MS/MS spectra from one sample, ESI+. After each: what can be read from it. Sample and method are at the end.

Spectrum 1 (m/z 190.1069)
81.0698 3
98.0599 60 C5H8NO+ (loss of C3H8O3)
100.0755 12 C5H10NO+ (loss of C3H6O3)
102.0548 7 C4H8NO2+ (loss of C4H8O2)
102.0911 5 C5H12NO+ (loss of C3H4O3)
103.0387 3
116.0704 8 C5H10NO2+ (loss of C3H6O2)
119.0729 2
126.0910 2
144.0653 100 C6H10NO3+ (loss of C2H6O)
146.0597 11
148.0965 8 C6H14NO3+ (loss of C2H2O)
162.1021 3
190.1070 8 C8H16NO4+ precursor
-> Composition C8H16NO4+; not identified further. Class: Carboxylic acids and derivatives. Retention 0.9 min.

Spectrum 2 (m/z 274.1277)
82.0651 5 C5H8N+
84.0443 5 C4H6NO+
84.0806 2
100.0755 22 C5H10NO+
101.0596 2
110.0599 2
128.0703 100 C6H10NO2+
129.1019 3
142.0860 3
158.0809 16 C7H12NO3+
175.1073 15
200.0914 4
228.1226 61 C11H18NO4+ (loss of CH2O2)
256.1173 2
274.1279 24 C12H20NO6+ precursor
-> Ion formula probably C12H20NO6+. This ion alone may not settle the call. Retention 0.8 min.

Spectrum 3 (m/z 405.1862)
81.0335 9 C5H5O+
86.0964 8 C5H12N+
96.0442 6 C5H6NO+
116.0704 16 C5H10NO2+
128.1068 8 C7H14NO+
164.1067 14 C10H14NO+
208.0964 5 C11H14NO3+
210.1121 5 C11H16NO3+
216.1227 5 C10H18NO4+
226.1069 12 C11H16NO4+
229.1541 7 C11H21N2O3+
244.1174 100 C11H18NO5+
256.0808 12 C11H14NO6+
262.1278 60 C11H20NO6+
307.1642 26 C16H23N2O4+ (loss of CH6O5)
369.1651 44 C17H25N2O7+ (loss of 2 H2O)
387.1754 7 C17H27N2O8+ (loss of H2O)
405.1855 37 C17H29N2O9+ precursor
-> C17H29N2O9+; most likely C17H28N2O9 as [M+H]+. No structure assigned. Retention 1.1 min.

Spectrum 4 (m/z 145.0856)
81.0335 9 C5H5O+ (loss of C2H8O2)
81.0699 5 C6H9+ (loss of CH2O2 + H2O)
84.0807 10
85.0283 24 C4H5O2+ (loss of C3H8O)
85.0647 27 C5H9O+ (loss of C2H4O2)
86.0963 4
97.0283 5 C5H5O2+ (loss of C2H8O)
99.0439 100 C5H7O2+ (loss of C2H6O)
103.0387 4 C4H7O3+ (loss of C3H6)
117.0544 28 C5H9O3+ (loss of C2H4)
121.9659 4
122.0189 4
127.0387 21
127.0751 6 C7H11O2+ (loss of H2O)
145.0861 8 C7H13O3+ precursor
-> C7H13O3+; most likely C7H12O3 as [M+H]+. No structure assigned. Retention 0.8 min.
Ranked candidates for C7H12O3 [M+H]+: Ethyl levulinate, CCOC(=O)CCC(C)=O 26% | other 74%

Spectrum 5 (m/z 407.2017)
81.0334 18 C5H5O+
86.0963 39 C5H12N+
128.1065 20 C7H14NO+
150.0910 59 C9H12NO+
164.1066 46 C10H14NO+
196.0962 56 C10H14NO3+
210.1119 33 C11H16NO3+
212.0911 21 C10H14NO4+
226.1068 29 C11H16NO4+
230.1018 58 C10H16NO5+
244.1172 100 C11H18NO5+
248.1121 26 C10H18NO6+
262.1277 47 C11H20NO6+
263.1746 22 C15H23N2O2+
309.1796 99 C16H25N2O4+ (loss of CH6O5)
353.1700 24 C17H25N2O6+ (loss of 3 H2O)
371.1814 52 C17H27N2O7+ (loss of 2 H2O)
407.2012 64 C17H31N2O9+ precursor
-> C17H31N2O9+; most likely C17H30N2O9 as [M+H]+. No structure assigned. Class: Carboxylic acids and derivatives. Retention 1.0 min.

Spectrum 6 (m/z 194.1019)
85.0283 100 C4H5O2+
103.0387 6 C4H7O3+ (loss of C3H9NO2)
113.0230 6 C5H5O3+ (loss of C2H11NO2)
131.0336 94 C5H7O4+ (loss of C2H9NO)
131.0699 11 C6H11O3+ (loss of CH5NO2)
135.0437 4
146.0598 2
149.0443 2
159.0649 86 C7H11O4+ (loss of H2O + NH3)
-> C7H16NO5+; most likely C7H12O5 as [M+NH4]+. No structure assigned. Retention 0.8 min.

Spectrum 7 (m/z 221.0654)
83.0127 21 C4H3O2+
87.0076 4
101.0232 62 C4H5O3+
105.0180 13 C3H5O4+
111.0075 22 C5H3O3+
115.0390 4
129.0180 93 C5H5O4+ (loss of C3H8O3)
129.0544 53 C6H9O3+ (loss of C2H4O4)
133.0493 34 C5H9O4+ (loss of C3H4O3)
139.0023 95
147.0291 5 C5H7O5+ (loss of C3H6O2)
157.0130 98 C6H5O5+ (loss of C2H8O2)
157.0493 100 C7H9O4+ (loss of CH2O2 + H2O)
175.0236 12 C6H7O6+ (loss of C2H6O)
175.0599 6 C7H11O5+ (loss of CH2O2)
185.0441 22 C8H9O5+ (loss of 2 H2O)
186.0898 4
193.0379 5
-> Composition C8H13O7+; not identified further. Class: Carboxylic acids and derivatives. Retention 0.9 min.

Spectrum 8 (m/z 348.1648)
84.0807 7 C5H10N+
111.0438 7 C6H7O2+
116.0703 8 C5H10NO2+
127.0388 6 C6H7O3+
128.1067 16 C7H14NO+
142.0860 17 C7H12NO2+
144.1017 23 C7H14NO2+
151.0750 7 C9H11O2+
156.1017 52 C8H14NO2+
169.0493 8 C8H9O4+
178.0859 31 C10H12NO2+
238.1070 7 C12H16NO4+
252.1225 35 C13H18NO4+ (loss of C2H8O4)
256.1173 25 C12H18NO5+ (loss of C3H8O3)
274.1279 10 C12H20NO6+ (loss of C3H6O2)
312.1431 100 C15H22NO6+ (loss of 2 H2O)
330.1539 62 C15H24NO7+ (loss of H2O)
348.1652 10 C15H26NO8+ precursor
-> Composition C15H26NO8+; not identified further. Retention 0.9 min.

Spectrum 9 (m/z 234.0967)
85.0283 9 C4H5O2+
95.0602 16
98.0235 10 C4H4NO2+
110.0233 9 C5H4NO2+
115.0388 31 C5H7O3+
124.0753 9 C7H10NO+
142.0861 29 C7H12NO2+ (loss of C2H4O4)
143.0701 22 C7H11O3+ (loss of C2H5NO3)
152.0703 61 C8H10NO2+ (loss of CH6O4)
160.0867 11
162.1024 66
170.0809 100 C8H12NO3+ (loss of CH2O2 + H2O)
171.0284 29 C7H7O5+ (loss of C2H9NO)
188.0918 82 C8H14NO4+ (loss of CH2O2)
189.0749 8 C8H13O5+ (loss of CH3NO)
216.0744 16
216.1227 8
217.0706 10 C9H13O6+ (loss of NH3)
-> C9H16NO6+; most likely C9H15NO6 as [M+H]+. No structure assigned. Retention 1.1 min.
Ranked candidates for C9H15NO6 [M+H]+: CC(C)C(NC(=O)C(O)CC(=O)O)C(=O)O 33% | CC(C)C(NC(=O)CC(O)C(=O)O)C(=O)O 11% | 2-[(1-carboxy-2-methylpropyl)amino]butanedioic acid, CC(C)C(NC(CC(=O)O)C(=O)O)C(=O)O 4% | other 52%

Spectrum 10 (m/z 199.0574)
95.0490 18 C6H7O+
123.0438 14 C7H7O2+ (loss of H5NaO3)
125.0230 4
140.0465 100 C7H8O3+•
155.0699 18
181.0491 6
199.0573 54 C7H12NaO5+ precursor
-> C7H12NaO5+; most likely C7H12O5 as [M+Na]+. No structure assigned. This ion alone may not settle the call. Retention 0.8 min.

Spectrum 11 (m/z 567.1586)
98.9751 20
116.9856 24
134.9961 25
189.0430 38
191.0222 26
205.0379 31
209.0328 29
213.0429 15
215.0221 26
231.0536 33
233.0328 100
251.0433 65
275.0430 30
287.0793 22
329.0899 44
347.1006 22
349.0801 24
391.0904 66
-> Not annotated. Retention 1.2 min.

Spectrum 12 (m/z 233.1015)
75.0442 3
85.0283 100 C4H5O2+
101.0232 20 C4H5O3+
103.0387 9 C4H7O3+
111.0437 3
113.0231 6 C5H5O3+
113.0595 7 C6H9O2+
117.0545 3
127.0387 4 C6H7O3+
129.0544 5 C6H9O3+
131.0337 37 C5H7O4+
131.0699 13 C6H11O3+
141.0543 24 C7H9O3+ (loss of C3H8O3)
159.0650 21 C7H11O4+ (loss of C3H6O2)
187.0602 6 C8H11O5+ (loss of C2H6O)
187.0956 4 C9H15O4+ (loss of CH2O2)
215.0912 18 C10H15O5+ (loss of H2O)
233.1018 6 C10H17O6+ precursor
-> Composition C10H17O6+; not identified further. Retention 1.2 min.

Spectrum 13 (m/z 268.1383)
75.0441 8 C3H7O2+
85.0283 94 C4H5O2+
93.0544 12 C3H9O3+
97.0282 8 C5H5O2+
101.0232 7 C4H5O3+
103.0387 9 C4H7O3+
113.0231 10 C5H5O3+
131.0336 90 C5H7O4+
131.0700 20 C6H11O3+
133.0491 6 C5H9O4+
136.0753 9
137.0788 11
159.0649 100 C7H11O4+
169.0491 25 C8H9O4+ (loss of C2H13NO3)
187.0962 14 C9H15O4+ (loss of CH7NO3)
205.0701 7 C8H13O6+ (loss of C2H9NO)
215.0911 13 C10H15O5+ (loss of 2 H2O + NH3)
233.1015 37 C10H17O6+ (loss of H2O + NH3)
-> C10H22NO7+; most likely C10H18O7 as [M+NH4]+. No structure assigned. Retention 1.1 min.

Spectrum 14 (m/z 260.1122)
85.0284 4
99.0439 5 C5H7O2+
103.0389 6 C4H7O3+
109.0282 77 C6H5O2+
114.0548 9 C5H8NO2+
116.0704 34 C5H10NO2+
127.0387 9 C6H7O3+
128.0703 7 C6H10NO2+
129.1019 3
154.0859 5 C8H12NO2+
178.0858 4
196.0964 6 C10H14NO3+ (loss of CH2O2 + H2O)
200.0914 7 C9H14NO4+ (loss of C2H4O2)
214.1075 5 C10H16NO4+ (loss of CH2O2)
224.0914 100 C11H14NO4+ (loss of 2 H2O)
232.1175 4 C10H18NO5+ (loss of CO)
242.1024 27 C11H16NO5+ (loss of H2O)
260.1121 25 C11H18NO6+ precursor
-> Composition C11H18NO6+; not identified further. Retention 0.9 min.

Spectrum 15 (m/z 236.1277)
86.0600 2
87.0678 3
91.0541 4 C7H7+
103.0540 2
119.0728 23 C8H9N+•
120.0806 4 C8H10N+
172.1118 13 C12H14N+ (loss of CH2O2 + H2O)
190.1223 100 C12H16NO+ (loss of CH2O2)
236.1274 16 C13H18NO3+ precursor
-> C13H18NO3+; most likely C13H17NO3 as [M+H]+. No structure assigned. Retention 0.9 min.
Ranked candidates for C13H17NO3 [M+H]+: CC(=O)C(C)NC(Cc1ccccc1)C(=O)O (in silico) 19% | other 81%

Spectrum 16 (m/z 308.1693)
85.0284 7 C4H5O2+
86.0963 5 C5H12N+
97.0283 8 C5H5O2+
114.0912 4 C6H12NO+
127.0387 12 C6H7O3+
130.1224 7 C7H16NO+
143.0575 5
146.1173 37 C7H16NO2+
150.0911 9 C9H12NO+
154.0860 8 C8H12NO2+
158.1173 8 C8H16NO2+
161.0681 4
180.1017 5 C10H14NO2+
198.1121 24 C10H16NO3+
216.1228 28 C10H18NO4+ (loss of C3H8O3)
224.1279 25 C12H18NO3+ (loss of CH8O4)
272.1485 100 C13H22NO5+ (loss of 2 H2O)
290.1589 83 C13H24NO6+ (loss of H2O)
-> C13H26NO7+; most likely C13H25NO7 as [M+H]+. No structure assigned. Retention 0.8 min.

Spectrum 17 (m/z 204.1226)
85.0284 3
88.0756 34 C4H10NO+
98.0599 6 C5H8NO+
99.0438 3
116.0704 7 C5H10NO2+ (loss of C4H8O2)
117.0543 4
118.0860 3
130.0860 100 C6H12NO2+ (loss of C3H6O2)
140.0703 5 C7H10NO2+ (loss of C2H8O2)
145.0856 8 C7H13O3+ (loss of C2H5NO)
158.0808 5 C7H12NO3+ (loss of C2H6O)
162.1122 13 C7H16NO3+ (loss of C2H2O)
186.1120 4
204.1224 10 C9H18NO4+ precursor
-> Composition C9H18NO4+; not identified further. Retention 1.1 min.

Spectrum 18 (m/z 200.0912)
82.0651 8 C5H8N+
84.0807 4
85.0283 16 C4H5O2+
98.0598 4
126.0547 31 C6H8NO2+ (loss of C3H6O2)
126.0911 30 C7H12NO+ (loss of C2H2O3)
128.0338 2
131.0336 8 C5H7O4+ (loss of C4H7N)
141.0497 2
154.0514 2
154.0860 100 C8H12NO2+ (loss of CH2O2)
159.0650 3
182.1170 2
200.0913 22 C9H14NO4+ precursor
-> Composition C9H14NO4+; not identified further. Retention 0.9 min.

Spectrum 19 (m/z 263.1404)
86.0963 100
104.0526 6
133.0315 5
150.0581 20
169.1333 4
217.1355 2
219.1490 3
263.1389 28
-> Not annotated. Retention 1.2 min.

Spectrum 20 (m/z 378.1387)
81.0336 2
85.0284 16 C4H5O2+
95.0490 11 C6H7O+
97.0283 4 C5H5O2+
116.0705 7
123.0438 21 C7H7O2+
127.0387 4 C6H7O3+
140.0465 92 C7H8O3+•
145.0491 4 C6H9O4+
155.0700 94 C8H11O3+
167.0336 4
173.0803 4
180.0862 4 C6H14NO5+
181.0492 15 C9H9O4+
199.0597 100 C9H11O5+
342.1526 5
360.1631 2
-> Composition C15H24NO10+; not identified further. Retention 0.9 min.

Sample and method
Instrument: Q Exactive
This injection: method: C18 reverse phase, ESI positive, Q Exactive; extract: methanol-water (1:1); material: wine stain extract; run type: standard
Title: phase2 1000 teeth
Keywords: Teeth, Stains
